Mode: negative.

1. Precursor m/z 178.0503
above 40% of base peak:
134.061 [C8H8NO- loss of CO2] 178.050 [C9H8NO3- precursor]
below 10%:
56.014 77.039 [C6H5- loss of C3H3NO3] 105.071 132.045 135.064
Annotation: Ion formula C9H8NO3-; adduct and structure open. Possibly formed in the source. Elutes at 5.6 min. Collision energy 35.

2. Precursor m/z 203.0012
above 40% of base peak:
123.045 [C7H7O2- loss of SO3] 203.001 [C7H7O5S- precursor]
10-40%:
79.957
below 10%:
108.021 124.048
Annotation: Ion formula C7H7O5S-; adduct and structure open. Class: Organic sulfuric acids and derivatives. Elutes at 5.6 min. Collision energy 35.

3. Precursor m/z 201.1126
above 40% of base peak:
87.045 [C4H7O2- loss of C6H10O2] 113.060 [C6H9O2- loss of C4H8O2] 123.045 [C7H7O2- loss of C3H10O2] 201.112 [C10H17O4- precursor]
10-40%:
57.034 [C3H5O- loss of C7H12O3] 73.012 73.029 [C3H5O2- loss of C7H12O2] 79.957 139.113 [C9H15O- loss of CH2O3] 155.107 [C9H15O2- loss of CH2O2]
Annotation: Ion formula C10H17O4-; adduct and structure open. Elutes at 5.6 min. Collision energy 35.

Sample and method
Instrument: Thermo Orbitrap Exploris 480
Run type: pooled QC
Sample: sample source: Solvent Mixture; chromatography: Reversed phase; ACQUITY UPLC HSS C18 (100 x 2.1mm,1.8um)
Study: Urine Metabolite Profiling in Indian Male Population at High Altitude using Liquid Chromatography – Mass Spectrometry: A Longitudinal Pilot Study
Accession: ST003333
